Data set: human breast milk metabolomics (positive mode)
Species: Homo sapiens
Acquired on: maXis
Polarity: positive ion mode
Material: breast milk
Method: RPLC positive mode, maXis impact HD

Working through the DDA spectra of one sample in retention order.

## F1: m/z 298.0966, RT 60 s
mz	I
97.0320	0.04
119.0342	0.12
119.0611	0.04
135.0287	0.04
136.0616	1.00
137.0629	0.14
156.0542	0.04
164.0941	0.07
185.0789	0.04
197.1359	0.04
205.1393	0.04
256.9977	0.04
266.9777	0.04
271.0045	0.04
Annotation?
Ion C11H16N5O3S+, likely [M+H]+ of C11H15N5O3S; structure open. Confidence 0.91.
Peak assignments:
  119.0342: C5H3N4+
  136.0616: C5H6N5+
  164.0941: C7H10N5+
Chance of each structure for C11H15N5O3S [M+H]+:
  5'-methylthioadenosine, CSCC1OC(n2cnc3c(N)ncnc32)C(O)C1O: 28%
  CSC1C(O)C(CO)OC1n1cnc2c(N)ncnc21: 7%
  CC1(n2cnc3c(N)ncnc32)OC(CO)C(O)C1S: 5%
  none of these: 60%

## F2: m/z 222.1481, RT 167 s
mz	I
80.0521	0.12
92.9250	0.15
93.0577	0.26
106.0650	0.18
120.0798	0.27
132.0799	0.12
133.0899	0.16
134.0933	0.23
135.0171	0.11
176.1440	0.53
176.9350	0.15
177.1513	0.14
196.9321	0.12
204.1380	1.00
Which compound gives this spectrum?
Ion formula C13H20NO2+; adduct and structure open. Confidence 0.96.
Peak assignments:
  106.0650: C7H8N+
  120.0798: C8H10N+
  132.0799: C9H10N+ (loss of C4H10O2)
  176.1440: C12H18N+ (loss of CH2O2)
  204.1380: C13H18NO+ (loss of H2O)

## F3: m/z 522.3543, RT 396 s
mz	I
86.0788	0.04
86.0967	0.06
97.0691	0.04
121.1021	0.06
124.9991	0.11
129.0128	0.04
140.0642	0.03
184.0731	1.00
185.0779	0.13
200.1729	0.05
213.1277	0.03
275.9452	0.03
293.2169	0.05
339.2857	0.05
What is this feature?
Ion formula C26H53NO7P+; adduct and structure open. Class: Glycerophospholipids. Confidence 0.96.
Peak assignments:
  86.0967: C5H12N+
  121.1021: C9H13+
  124.9991: C2H6O4P+
  184.0731: C5H15NO4P+

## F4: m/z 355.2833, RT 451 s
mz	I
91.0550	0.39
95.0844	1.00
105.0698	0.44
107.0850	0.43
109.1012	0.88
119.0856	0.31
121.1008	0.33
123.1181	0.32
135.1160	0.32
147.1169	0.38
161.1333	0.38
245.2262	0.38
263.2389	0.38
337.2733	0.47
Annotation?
Ion C21H39O4+, likely [M+H]+ of C21H38O4; structure open. Confidence 0.96.
Peak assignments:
  91.0550: C7H7+
  95.0844: C7H11+
  105.0698: C8H9+
  107.0850: C8H11+
  109.1012: C8H13+
  119.0856: C9H11+
  121.1008: C9H13+
  123.1181: C9H15+
  135.1160: C10H15+
  147.1169: C11H15+
  161.1333: C12H17+
  245.2262: C18H29+
  263.2389: C18H31O+ (loss of C3H8O3)
  337.2733: C21H37O3+ (loss of H2O)

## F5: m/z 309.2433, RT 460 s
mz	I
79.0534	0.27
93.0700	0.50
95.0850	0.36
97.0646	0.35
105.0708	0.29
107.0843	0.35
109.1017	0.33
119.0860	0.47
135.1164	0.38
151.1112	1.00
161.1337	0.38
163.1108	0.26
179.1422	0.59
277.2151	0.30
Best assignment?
Ion formula C19H33O3+; adduct and structure open. Confidence 1.00.
Peak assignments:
  79.0534: C6H7+
  93.0700: C7H9+
  95.0850: C7H11+
  97.0646: C6H9O+
  105.0708: C8H9+
  107.0843: C8H11+
  109.1017: C8H13+
  119.0860: C9H11+
  135.1164: C10H15+
  151.1112: C10H15O+
  161.1337: C12H17+
  163.1108: C11H15O+
  179.1422: C12H19O+
  277.2151: C18H29O2+ (loss of CH4O)

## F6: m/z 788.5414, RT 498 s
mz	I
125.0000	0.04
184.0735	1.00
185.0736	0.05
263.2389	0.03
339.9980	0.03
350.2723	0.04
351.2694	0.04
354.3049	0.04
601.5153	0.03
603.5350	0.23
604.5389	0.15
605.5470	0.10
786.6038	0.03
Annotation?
Ion C42H79NO10P+, likely [M+H]+ of C42H78NO10P; structure open. Class: Glycerophospholipids. Confidence 0.95.
Peak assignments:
  125.0000: C2H6O4P+
  184.0735: C5H15NO4P+
  603.5350: C39H71O4+
  604.5389: C35H75NO4P+

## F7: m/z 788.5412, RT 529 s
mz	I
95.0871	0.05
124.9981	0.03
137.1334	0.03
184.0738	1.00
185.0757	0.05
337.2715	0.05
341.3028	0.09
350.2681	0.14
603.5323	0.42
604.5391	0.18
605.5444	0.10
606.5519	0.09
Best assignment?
Ion C42H79NO10P+, likely [M+H]+ of C42H78NO10P; structure open. Class: Glycerophospholipids. Confidence 0.94.
Peak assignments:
  95.0871: C7H11+
  184.0738: C5H15NO4P+
  337.2715: C21H37O3+
  341.3028: C21H41O3+
  350.2681: C21H36NO3+
  604.5391: C35H75NO4P+

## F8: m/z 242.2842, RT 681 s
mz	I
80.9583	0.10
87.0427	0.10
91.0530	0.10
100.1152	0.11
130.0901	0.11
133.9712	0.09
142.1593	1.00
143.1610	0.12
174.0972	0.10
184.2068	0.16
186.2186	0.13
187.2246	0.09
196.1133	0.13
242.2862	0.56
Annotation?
Ion formula C16H36N+; adduct and structure open. Confidence 0.99.
Peak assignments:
  142.1593: C9H20N+
  184.2068: C12H26N+ (loss of C4H10)
  242.2862: C16H36N+ (precursor)
